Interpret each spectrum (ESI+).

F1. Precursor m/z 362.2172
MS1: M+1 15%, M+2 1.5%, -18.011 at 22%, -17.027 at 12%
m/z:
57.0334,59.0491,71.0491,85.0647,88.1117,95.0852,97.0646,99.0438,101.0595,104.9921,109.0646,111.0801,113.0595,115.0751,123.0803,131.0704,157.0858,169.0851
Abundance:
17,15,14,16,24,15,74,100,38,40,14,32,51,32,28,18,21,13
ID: Best ion formula, uncertain: C17H32NO7+. Confidence 0.59. Elutes at 30 s. Collision energy 30.
Fragment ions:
- 169.0851 = C9H13O3+ (C8H19NO4 lost)
- 157.0858 = C8H13O3+
- 131.0704 = C6H11O3+
- 123.0803 = C8H11O+
- 115.0751 = C6H11O2+
- 113.0595 = C6H9O2+
- 111.0801 = C7H11O+
- 109.0646 = C7H9O+
- 101.0595 = C5H9O2+
- 99.0438 = C5H7O2+
- 97.0646 = C6H9O+
- 95.0852 = C7H11+
- 85.0647 = C5H9O+
- 71.0491 = C4H7O+
- 59.0491 = C3H7O+
- 57.0334 = C3H5O+

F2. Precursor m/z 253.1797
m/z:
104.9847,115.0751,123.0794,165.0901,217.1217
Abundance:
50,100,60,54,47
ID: The ion is C15H25O3+. Confidence 0.96. Elutes at 6 s. Collision energy 30.
Fragment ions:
- 165.0901 = C10H13O2+ (C5H12O lost)
- 123.0794 = C8H11O+ (C7H14O2 lost)
- 115.0751 = C6H11O2+ (C9H14O lost)

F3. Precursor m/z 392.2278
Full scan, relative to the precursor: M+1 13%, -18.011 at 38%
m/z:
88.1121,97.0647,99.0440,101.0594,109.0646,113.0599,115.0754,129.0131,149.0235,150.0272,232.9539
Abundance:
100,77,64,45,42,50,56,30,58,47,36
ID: Best ion formula, uncertain: C18H34NO8+. Confidence 0.80. Elutes at 9 s. Collision energy 30.
Fragment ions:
- 149.0235 = C8H5O3+
- 115.0754 = C6H11O2+
- 113.0599 = C6H9O2+
- 109.0646 = C7H9O+
- 101.0594 = C5H9O2+
- 99.0440 = C5H7O2+
- 97.0647 = C6H9O+
- 88.1121 = C5H14N+

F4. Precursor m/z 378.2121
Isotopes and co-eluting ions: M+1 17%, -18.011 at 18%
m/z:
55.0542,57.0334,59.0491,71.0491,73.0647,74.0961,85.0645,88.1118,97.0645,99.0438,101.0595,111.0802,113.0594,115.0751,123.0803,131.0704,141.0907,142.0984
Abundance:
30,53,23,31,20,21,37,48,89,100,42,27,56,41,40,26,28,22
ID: The ion is C17H32NO8+. Confidence 0.91. Elutes at 37 s. Collision energy 30.
Fragment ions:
- 141.0907 = C8H13O2+
- 131.0704 = C6H11O3+
- 123.0803 = C8H11O+
- 115.0751 = C6H11O2+
- 113.0594 = C6H9O2+
- 111.0802 = C7H11O+
- 101.0595 = C5H9O2+
- 99.0438 = C5H7O2+
- 97.0645 = C6H9O+
- 85.0645 = C5H9O+
- 73.0647 = C4H9O+
- 71.0491 = C4H7O+
- 59.0491 = C3H7O+
- 57.0334 = C3H5O+
- 55.0542 = C4H7+

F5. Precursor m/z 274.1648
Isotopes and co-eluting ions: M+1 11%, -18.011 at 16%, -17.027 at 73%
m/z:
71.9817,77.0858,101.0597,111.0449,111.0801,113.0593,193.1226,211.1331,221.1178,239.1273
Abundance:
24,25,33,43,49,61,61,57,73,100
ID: Likely formula C13H20O5 ([M+NH4]+, ion C13H24NO5+). Confidence 0.95. Elutes at 3 s. Collision energy 30.
Candidates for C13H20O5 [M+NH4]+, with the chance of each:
- CC1CC(C)(C2OC(=O)C(C)C(O)C2C)OC1=O (19%)
- CC(=O)C1(C)CC2(O)CC(C)(C(C)=O)OC2(C)O1 (8%)
- none of these (73%)
Fragment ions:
- 239.1273 = C13H19O4+ (H2O + NH3 lost)
- 221.1178 = C13H17O3+ (2 H2O + NH3 lost)
- 211.1331 = C12H19O3+ (CH5NO2 lost)
- 193.1226 = C12H17O2+ (CH7NO3 lost)
- 113.0593 = C6H9O2+ (C7H15NO3 lost)
- 111.0801 = C7H11O+ (C6H13NO4 lost)
- 101.0597 = C5H9O2+ (C8H15NO3 lost)

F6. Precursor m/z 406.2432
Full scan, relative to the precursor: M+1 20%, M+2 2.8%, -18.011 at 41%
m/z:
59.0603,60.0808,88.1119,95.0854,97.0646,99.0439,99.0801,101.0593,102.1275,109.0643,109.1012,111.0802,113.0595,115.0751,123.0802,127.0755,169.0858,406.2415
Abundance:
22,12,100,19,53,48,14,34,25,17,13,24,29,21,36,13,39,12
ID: Best ion formula, uncertain: C19H36NO8+. Confidence 0.76. Elutes at 34 s. Collision energy 30.
Fragment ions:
- 406.2415 = C19H36NO8+ precursor
- 169.0858 = C9H13O3+
- 127.0755 = C7H11O2+
- 123.0802 = C8H11O+
- 115.0751 = C6H11O2+
- 113.0595 = C6H9O2+
- 111.0802 = C7H11O+
- 109.1012 = C8H13+
- 109.0643 = C7H9O+
- 101.0593 = C5H9O2+
- 99.0801 = C6H11O+
- 99.0439 = C5H7O2+
- 97.0646 = C6H9O+
- 95.0854 = C7H11+

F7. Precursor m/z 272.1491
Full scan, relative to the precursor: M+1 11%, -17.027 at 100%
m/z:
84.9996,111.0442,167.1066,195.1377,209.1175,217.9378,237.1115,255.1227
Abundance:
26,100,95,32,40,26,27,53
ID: Best ion formula, uncertain: C13H22NO5+. Confidence 0.83. Elutes at 23 s. Collision energy 30.
Fragment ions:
- 255.1227 = C13H19O5+ (NH3 lost)
- 237.1115 = C13H17O4+ (H2O + NH3 lost)
- 209.1175 = C12H17O3+ (CH5NO2 lost)
- 195.1377 = C12H19O2+ (CH3NO3 lost)
- 167.1066 = C10H15O2+ (C3H7NO3 lost)
- 111.0442 = C6H7O2+ (C7H15NO3 lost)

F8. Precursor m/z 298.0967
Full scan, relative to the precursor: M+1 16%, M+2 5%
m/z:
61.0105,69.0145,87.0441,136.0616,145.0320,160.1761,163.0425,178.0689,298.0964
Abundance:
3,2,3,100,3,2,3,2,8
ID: C11H15N5O3S, seen as [M+H]+; assigned to 5'-methylthioadenosine, CSCC1OC(n2cnc3c(N)ncnc32)C(O)C1O. Confidence 0.95. Elutes at 39 s. Collision energy 30.
Candidates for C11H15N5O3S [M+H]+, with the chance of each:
- 5'-methylthioadenosine, CSCC1OC(n2cnc3c(N)ncnc32)C(O)C1O (95%)
- none of these (5%)
Fragment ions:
- 298.0964 = C11H16N5O3S+ precursor
- 136.0616 = C5H6N5+ protonated adenine

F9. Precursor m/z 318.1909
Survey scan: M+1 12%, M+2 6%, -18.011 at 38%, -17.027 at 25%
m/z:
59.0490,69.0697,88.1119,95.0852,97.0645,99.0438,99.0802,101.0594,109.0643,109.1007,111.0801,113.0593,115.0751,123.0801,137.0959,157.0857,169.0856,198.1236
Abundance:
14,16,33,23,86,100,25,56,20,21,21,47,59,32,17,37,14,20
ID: The ion is C15H28NO6+. Confidence 0.94. Elutes at 39 s. Collision energy 30.
Fragment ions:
- 169.0856 = C9H13O3+ (C6H15NO3 lost)
- 157.0857 = C8H13O3+ (C7H15NO3 lost)
- 137.0959 = C9H13O+ (C6H15NO5 lost)
- 123.0801 = C8H11O+ (C7H17NO5 lost)
- 115.0751 = C6H11O2+
- 113.0593 = C6H9O2+
- 111.0801 = C7H11O+
- 109.1007 = C8H13+
- 109.0643 = C7H9O+
- 101.0594 = C5H9O2+
- 99.0802 = C6H11O+
- 99.0438 = C5H7O2+
- 97.0645 = C6H9O+
- 95.0852 = C7H11+
- 69.0697 = C5H9+
- 59.0490 = C3H7O+

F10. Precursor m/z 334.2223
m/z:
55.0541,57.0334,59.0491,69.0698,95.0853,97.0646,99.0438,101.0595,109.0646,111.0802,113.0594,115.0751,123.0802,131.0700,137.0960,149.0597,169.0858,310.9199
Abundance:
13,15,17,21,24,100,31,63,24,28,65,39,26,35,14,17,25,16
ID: Likely formula C16H28O6 ([M+NH4]+, ion C16H32NO6+). Confidence 0.94. Elutes at 2 s. Collision energy 30.
Fragment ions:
- 169.0858 = C9H13O3+ (C7H19NO3 lost)
- 149.0597 = C9H9O2+ (C7H23NO4 lost)
- 137.0960 = C9H13O+ (C7H19NO5 lost)
- 131.0700 = C6H11O3+
- 123.0802 = C8H11O+
- 115.0751 = C6H11O2+
- 113.0594 = C6H9O2+
- 111.0802 = C7H11O+
- 109.0646 = C7H9O+
- 101.0595 = C5H9O2+
- 99.0438 = C5H7O2+
- 97.0646 = C6H9O+
- 95.0853 = C7H11+
- 69.0698 = C5H9+
- 59.0491 = C3H7O+
- 57.0334 = C3H5O+
- 55.0541 = C4H7+

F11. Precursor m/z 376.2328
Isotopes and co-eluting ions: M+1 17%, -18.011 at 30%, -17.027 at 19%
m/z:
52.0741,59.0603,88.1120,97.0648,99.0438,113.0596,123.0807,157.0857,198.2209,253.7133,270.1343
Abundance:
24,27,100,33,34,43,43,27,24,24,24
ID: Best ion formula, uncertain: C18H34NO7+. Confidence 0.67. Elutes at 9 s. Collision energy 30.
Fragment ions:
- 198.2209 = C13H28N+ (C5H6O7 lost)
- 157.0857 = C8H13O3+
- 123.0807 = C8H11O+
- 113.0596 = C6H9O2+
- 99.0438 = C5H7O2+
- 97.0648 = C6H9O+
- 88.1120 = C5H14N+

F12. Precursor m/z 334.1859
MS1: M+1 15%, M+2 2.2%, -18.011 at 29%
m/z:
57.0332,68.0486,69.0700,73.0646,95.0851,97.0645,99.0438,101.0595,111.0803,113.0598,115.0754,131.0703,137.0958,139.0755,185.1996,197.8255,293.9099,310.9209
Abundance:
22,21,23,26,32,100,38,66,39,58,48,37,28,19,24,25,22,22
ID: Best ion formula, uncertain: C15H28NO7+. Confidence 0.69. Elutes at 15 s. Collision energy 30.
Fragment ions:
- 139.0755 = C8H11O2+ (C7H17NO5 lost)
- 137.0958 = C9H13O+ (C6H15NO6 lost)
- 131.0703 = C6H11O3+
- 115.0754 = C6H11O2+
- 113.0598 = C6H9O2+
- 111.0803 = C7H11O+
- 101.0595 = C5H9O2+
- 99.0438 = C5H7O2+
- 97.0645 = C6H9O+
- 95.0851 = C7H11+
- 73.0646 = C4H9O+
- 69.0700 = C5H9+
- 68.0486 = C4H6N+
- 57.0332 = C3H5O+

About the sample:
Organism or sample type: Caenorhabditis elegans
Instrument: Thermo Orbitrap ID-X Tribrid
Time: day 1 adult
Method: positive mode lipidomics, C18
Material: whole worms (day 1 adults)
Medium: NGM plates with OP50, 51 mM NaCl
Genotype: osm-8(dr170) mutant
Run details: sample source: C.Elegans tissue
Project: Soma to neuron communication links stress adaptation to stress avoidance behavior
